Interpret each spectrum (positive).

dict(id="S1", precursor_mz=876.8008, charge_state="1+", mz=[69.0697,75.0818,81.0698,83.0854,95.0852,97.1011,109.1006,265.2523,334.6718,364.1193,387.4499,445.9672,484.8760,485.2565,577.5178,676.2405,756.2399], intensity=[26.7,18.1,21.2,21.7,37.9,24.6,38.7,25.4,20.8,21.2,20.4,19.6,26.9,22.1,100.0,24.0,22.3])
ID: Tentative composition C55H106NO6+. It comes off at 10.1 min.
Peak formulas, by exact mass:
  69.0697 C5H9+
  81.0698 C6H9+
  83.0854 C6H11+
  95.0852 C7H11+
  97.1011 C7H13+
  109.1006 C8H13+
  265.2523 C18H33O+
  577.5178 C37H69O4+

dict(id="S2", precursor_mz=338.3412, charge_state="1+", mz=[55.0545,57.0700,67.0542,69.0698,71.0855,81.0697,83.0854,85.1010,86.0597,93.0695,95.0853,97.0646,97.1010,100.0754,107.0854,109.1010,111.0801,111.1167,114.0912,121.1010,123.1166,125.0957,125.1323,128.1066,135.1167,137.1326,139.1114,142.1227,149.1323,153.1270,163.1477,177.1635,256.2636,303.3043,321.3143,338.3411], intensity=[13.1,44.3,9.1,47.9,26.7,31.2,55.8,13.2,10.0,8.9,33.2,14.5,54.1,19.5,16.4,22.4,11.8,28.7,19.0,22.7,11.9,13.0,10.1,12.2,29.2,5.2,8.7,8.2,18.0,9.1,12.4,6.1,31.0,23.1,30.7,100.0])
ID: [M+H]+ of FA 22:1 amide, C22H43NO; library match, given at the level the spectrum supports. Compound class: fatty acid amide. It comes off at 10.1 min.
Peak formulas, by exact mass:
  55.0545 C4H7+
  57.0700 C4H9+
  67.0542 C5H7+
  69.0698 C5H9+
  71.0855 C5H11+
  81.0697 C6H9+
  83.0854 C6H11+
  85.1010 C6H13+
  86.0597 C4H8NO+
  93.0695 C7H9+
  95.0853 C7H11+
  97.0646 C6H9O+
  97.1010 C7H13+
  100.0754 C5H10NO+
  107.0854 C8H11+
  109.1010 C8H13+
  111.0801 C7H11O+
  111.1167 C8H15+
  114.0912 C6H12NO+
  121.1010 C9H13+
  123.1166 C9H15+
  125.0957 C8H13O+
  125.1323 C9H17+
  128.1066 C7H14NO+
  135.1167 C10H15+
  137.1326 C10H17+
  139.1114 C9H15O+
  142.1227 C8H16NO+
  149.1323 C11H17+
  163.1477 C12H19+
  177.1635 C13H21+
  303.3043 C22H39+ loss of H2O + NH3
  321.3143 C22H41O+ loss of NH3
  338.3411 C22H44NO+ precursor

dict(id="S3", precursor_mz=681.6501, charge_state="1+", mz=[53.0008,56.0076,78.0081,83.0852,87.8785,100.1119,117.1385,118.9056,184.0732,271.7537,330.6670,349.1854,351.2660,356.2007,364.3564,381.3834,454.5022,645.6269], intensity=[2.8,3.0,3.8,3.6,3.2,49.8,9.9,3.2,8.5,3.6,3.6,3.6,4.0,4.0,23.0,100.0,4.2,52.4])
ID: C42H85N2O4+; most likely C42H84N2O4 as [M+H]+. No structure assigned. Likely class: Fatty Acyls. It comes off at 10.2 min.
Peak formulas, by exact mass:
  100.1119 C6H14N+
  117.1385 C6H17N2+
  364.3564 C24H46NO+
  381.3834 C24H49N2O+
  645.6269 C42H81N2O2+ loss of 2 H2O
Structure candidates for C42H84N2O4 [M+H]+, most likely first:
  CCCCCCC(O)CCCCCCCCCCC(=O)NCCCCCCNC(=O)CCCCCCCCCCC(O)CCCCCC 30%
  none of these 70%

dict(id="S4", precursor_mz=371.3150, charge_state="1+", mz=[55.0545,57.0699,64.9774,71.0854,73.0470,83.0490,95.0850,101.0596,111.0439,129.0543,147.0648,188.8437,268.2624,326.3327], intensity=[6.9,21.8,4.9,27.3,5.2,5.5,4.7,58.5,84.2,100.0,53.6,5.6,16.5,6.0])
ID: Neutral formula C22H42O4 ([M+H]+); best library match Di(2-ethylhexyl) adipate, SMILES CCCCC(CC)COC(=O)CCCCC(=O)OCC(CC)CCCC. Belongs to Lipids and lipid-like molecules > Fatty Acyls. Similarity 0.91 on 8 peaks. It comes off at 10.2 min.
Peak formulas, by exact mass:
  55.0545 C4H7+
  57.0699 C4H9+
  71.0854 C5H11+
  83.0490 C5H7O+
  101.0596 C5H9O2+
  111.0439 C6H7O2+
  129.0543 C6H9O3+
  147.0648 C6H11O4+

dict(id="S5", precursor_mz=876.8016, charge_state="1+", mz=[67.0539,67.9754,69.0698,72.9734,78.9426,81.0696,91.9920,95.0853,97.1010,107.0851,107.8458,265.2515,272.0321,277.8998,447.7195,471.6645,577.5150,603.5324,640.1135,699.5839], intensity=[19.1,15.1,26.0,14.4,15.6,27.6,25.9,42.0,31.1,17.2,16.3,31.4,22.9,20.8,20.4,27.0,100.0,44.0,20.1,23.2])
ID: [M+NH4]+ of TG 52:2, C55H102O6 (rule-based lipid annotation). It comes off at 10.2 min.
Peak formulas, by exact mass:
  67.0539 C5H7+
  69.0698 C5H9+
  81.0696 C6H9+
  95.0853 C7H11+
  97.1010 C7H13+
  107.0851 C8H11+
  265.2515 C18H33O+
  603.5324 C39H71O4+

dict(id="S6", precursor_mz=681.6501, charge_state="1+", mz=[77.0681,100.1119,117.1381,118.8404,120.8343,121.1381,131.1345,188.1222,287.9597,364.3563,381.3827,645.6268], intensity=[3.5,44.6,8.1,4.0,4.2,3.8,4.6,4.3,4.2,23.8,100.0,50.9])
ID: C42H85N2O4+; most likely C42H84N2O4 as [M+H]+. No structure assigned. Likely class: Fatty Acyls. It comes off at 10.3 min.
Peak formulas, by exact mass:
  100.1119 C6H14N+
  117.1381 C6H17N2+
  364.3563 C24H46NO+
  381.3827 C24H49N2O+
  645.6268 C42H81N2O2+ loss of 2 H2O
Structure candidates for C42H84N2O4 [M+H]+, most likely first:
  CCCCCCC(O)CCCCCCCCCCC(=O)NCCCCCCNC(=O)CCCCCCCCCCC(O)CCCCCC 30%
  none of these 70%

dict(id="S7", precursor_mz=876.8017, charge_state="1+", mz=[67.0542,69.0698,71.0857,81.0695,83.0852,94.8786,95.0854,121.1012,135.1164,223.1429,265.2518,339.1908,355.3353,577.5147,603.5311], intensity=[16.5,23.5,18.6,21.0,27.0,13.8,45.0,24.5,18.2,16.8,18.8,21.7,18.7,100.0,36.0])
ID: [M+NH4]+ of TG 52:2, C55H102O6 (rule-based lipid annotation). It comes off at 10.3 min.
Peak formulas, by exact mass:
  67.0542 C5H7+
  69.0698 C5H9+
  71.0857 C5H11+
  81.0695 C6H9+
  83.0852 C6H11+
  95.0854 C7H11+
  121.1012 C9H13+
  135.1164 C10H15+
  265.2518 C18H33O+
  355.3353 C26H43+
  603.5311 C39H71O4+

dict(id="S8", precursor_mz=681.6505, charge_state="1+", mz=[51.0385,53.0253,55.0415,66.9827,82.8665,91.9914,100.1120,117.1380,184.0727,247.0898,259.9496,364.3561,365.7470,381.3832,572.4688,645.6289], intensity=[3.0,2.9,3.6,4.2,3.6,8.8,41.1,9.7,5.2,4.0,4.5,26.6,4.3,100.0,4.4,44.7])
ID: C42H85N2O4+; most likely C42H84N2O4 as [M+H]+. No structure assigned. Likely class: Fatty Acyls. It comes off at 10.4 min.
Peak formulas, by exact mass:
  100.1120 C6H14N+
  117.1380 C6H17N2+
  364.3561 C24H46NO+
  381.3832 C24H49N2O+
  645.6289 C42H81N2O2+ loss of 2 H2O
Structure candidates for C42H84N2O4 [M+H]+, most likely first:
  CCCCCCC(O)CCCCCCCCCCC(=O)NCCCCCCNC(=O)CCCCCCCCCCC(O)CCCCCC 30%
  none of these 70%

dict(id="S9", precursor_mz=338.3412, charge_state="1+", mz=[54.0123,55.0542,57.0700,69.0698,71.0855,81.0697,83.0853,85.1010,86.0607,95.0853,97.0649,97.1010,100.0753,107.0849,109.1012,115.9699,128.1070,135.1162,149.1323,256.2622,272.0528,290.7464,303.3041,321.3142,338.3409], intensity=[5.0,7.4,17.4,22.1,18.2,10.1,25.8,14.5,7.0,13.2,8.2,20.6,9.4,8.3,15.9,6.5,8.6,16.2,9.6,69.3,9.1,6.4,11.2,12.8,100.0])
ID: Ion formula C22H44NO+; adduct and structure open. It comes off at 10.5 min.
Peak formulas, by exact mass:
  55.0542 C4H7+
  57.0700 C4H9+
  69.0698 C5H9+
  71.0855 C5H11+
  81.0697 C6H9+
  83.0853 C6H11+
  85.1010 C6H13+
  86.0607 C4H8NO+
  95.0853 C7H11+
  97.0649 C6H9O+
  97.1010 C7H13+
  100.0753 C5H10NO+
  107.0849 C8H11+
  109.1012 C8H13+
  128.1070 C7H14NO+
  135.1162 C10H15+
  149.1323 C11H17+
  256.2622 C16H34NO+ loss of C6H10
  303.3041 C22H39+ loss of H2O + NH3
  321.3142 C22H41O+ loss of NH3
  338.3409 C22H44NO+ precursor

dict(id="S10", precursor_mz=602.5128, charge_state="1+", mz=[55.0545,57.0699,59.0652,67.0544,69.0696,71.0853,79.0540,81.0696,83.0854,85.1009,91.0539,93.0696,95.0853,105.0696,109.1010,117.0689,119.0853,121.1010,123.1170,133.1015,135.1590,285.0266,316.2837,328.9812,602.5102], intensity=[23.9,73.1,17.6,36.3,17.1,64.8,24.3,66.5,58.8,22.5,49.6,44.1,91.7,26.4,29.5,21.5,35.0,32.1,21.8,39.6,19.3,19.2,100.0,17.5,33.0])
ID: The ion is best explained as C38H68NO4+. It comes off at 10.5 min.
Peak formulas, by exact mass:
  55.0545 C4H7+
  57.0699 C4H9+
  67.0544 C5H7+
  69.0696 C5H9+
  71.0853 C5H11+
  79.0540 C6H7+
  81.0696 C6H9+
  83.0854 C6H11+
  85.1009 C6H13+
  91.0539 C7H7+
  93.0696 C7H9+
  95.0853 C7H11+
  105.0696 C8H9+
  109.1010 C8H13+
  117.0689 C9H9+
  119.0853 C9H11+
  121.1010 C9H13+
  123.1170 C9H15+
  133.1015 C10H13+
  316.2837 C18H38NO3+
  602.5102 C38H68NO4+ precursor

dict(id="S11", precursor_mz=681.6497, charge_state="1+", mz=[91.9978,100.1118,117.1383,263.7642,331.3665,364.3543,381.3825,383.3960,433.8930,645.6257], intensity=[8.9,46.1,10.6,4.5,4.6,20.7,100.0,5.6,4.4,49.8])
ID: C42H85N2O4+; most likely C42H84N2O4 as [M+H]+. No structure assigned. Likely class: Fatty Acyls. It comes off at 10.5 min.
Peak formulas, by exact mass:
  91.9978 CH2NO4+
  100.1118 C6H14N+
  117.1383 C6H17N2+
  381.3825 C24H49N2O+
  645.6257 C42H81N2O2+ loss of 2 H2O
Structure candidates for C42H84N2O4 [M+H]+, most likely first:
  CCCCCCC(O)CCCCCCCCCCC(=O)NCCCCCCNC(=O)CCCCCCCCCCC(O)CCCCCC 30%
  none of these 70%

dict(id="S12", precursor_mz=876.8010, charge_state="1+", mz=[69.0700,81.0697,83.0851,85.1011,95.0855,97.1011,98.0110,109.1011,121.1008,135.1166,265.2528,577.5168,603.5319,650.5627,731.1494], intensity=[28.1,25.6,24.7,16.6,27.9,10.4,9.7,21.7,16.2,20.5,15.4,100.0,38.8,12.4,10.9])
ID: Level 3: TG 52:2 | C55H102O6 | [M+NH4]+. It comes off at 10.6 min.
Peak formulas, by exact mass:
  69.0700 C5H9+
  81.0697 C6H9+
  83.0851 C6H11+
  85.1011 C6H13+
  95.0855 C7H11+
  97.1011 C7H13+
  109.1011 C8H13+
  121.1008 C9H13+
  135.1166 C10H15+
  265.2528 C18H33O+
  577.5168 C37H69O4+
  603.5319 C39H71O4+

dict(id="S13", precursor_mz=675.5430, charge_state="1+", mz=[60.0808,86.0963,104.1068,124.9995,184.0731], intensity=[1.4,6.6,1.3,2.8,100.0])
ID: SM 32:1;O2, C37H75N2O6P, [M+H]+; sphingomyelin by its class-specific fragments. It comes off at 10.6 min.
Peak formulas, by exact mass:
  86.0963 C5H12N+
  184.0731 C5H15NO4P+

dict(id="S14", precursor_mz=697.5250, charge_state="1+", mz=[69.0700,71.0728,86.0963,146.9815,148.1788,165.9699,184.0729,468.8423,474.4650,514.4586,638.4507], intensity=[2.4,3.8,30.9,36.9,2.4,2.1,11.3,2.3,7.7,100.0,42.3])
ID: Lipid SM 32:1;O2 (C37H75N2O6P, [M+Na]+); chains and positions are not fixed. It comes off at 10.6 min.
Peak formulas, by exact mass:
  86.0963 C5H12N+
  146.9815 C2H5NaO4P+
  514.4586 C32H61NNaO2+
  638.4507 C34H66NNaO6P+ loss of C3H9N

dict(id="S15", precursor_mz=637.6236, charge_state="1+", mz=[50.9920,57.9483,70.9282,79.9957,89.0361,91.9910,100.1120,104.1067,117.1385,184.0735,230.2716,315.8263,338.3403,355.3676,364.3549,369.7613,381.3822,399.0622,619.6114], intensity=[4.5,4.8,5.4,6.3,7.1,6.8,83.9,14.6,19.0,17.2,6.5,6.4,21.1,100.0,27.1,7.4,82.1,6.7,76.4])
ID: C40H81N2O3+; most likely C40H80N2O3 as [M+H]+. No structure assigned. It comes off at 10.6 min.
Peak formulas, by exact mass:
  100.1120 C6H14N+
  104.1067 C5H14NO+
  117.1385 C6H17N2+
  338.3403 C22H44NO+
  355.3676 C22H47N2O+
  381.3822 C24H49N2O+
  619.6114 C40H79N2O2+ loss of H2O

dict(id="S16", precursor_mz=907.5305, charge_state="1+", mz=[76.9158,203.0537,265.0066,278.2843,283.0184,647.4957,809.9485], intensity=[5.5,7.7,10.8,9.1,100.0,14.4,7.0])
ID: C47H81NaO13P+; most likely C47H81O13P as [M+Na]+. No structure assigned. Likely class: Glycerophospholipids. It comes off at 10.6 min.
Peak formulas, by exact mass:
  203.0537 C8H11O6+
  283.0184 C6H13NaO9P+
  647.4957 C34H73NaO7P+

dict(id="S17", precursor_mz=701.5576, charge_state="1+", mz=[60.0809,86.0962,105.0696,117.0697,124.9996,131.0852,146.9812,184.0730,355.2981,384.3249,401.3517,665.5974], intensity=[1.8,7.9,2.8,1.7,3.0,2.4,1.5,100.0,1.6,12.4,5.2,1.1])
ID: C39H78N2O6P+; most likely C39H77N2O6P as [M+H]+. No structure assigned. Likely class: Sphingolipids. It comes off at 10.8 min.
Peak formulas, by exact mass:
  86.0962 C5H12N+
  184.0730 C5H15NO4P+
  384.3249 C26H42NO+

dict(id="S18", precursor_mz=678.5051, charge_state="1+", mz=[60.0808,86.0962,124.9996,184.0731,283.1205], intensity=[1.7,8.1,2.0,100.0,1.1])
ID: Level 3: PC 28:0 | C36H72NO8P | [M+H]+. It comes off at 10.8 min.
Peak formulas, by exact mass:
  86.0962 C5H12N+
  184.0731 C5H15NO4P+

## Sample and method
Species: Homo sapiens
Instrument: Thermo Q Exactive Orbitrap
Sample metadata: genotype: wild type; time: 24 hours; material: lung cancer cells; strain: A549; method: reversed phase C18, positive mode; chromatography: Reversed phase; Phenomenex Kinetex C18 (150 x 2.1mm,2.6um)
Title: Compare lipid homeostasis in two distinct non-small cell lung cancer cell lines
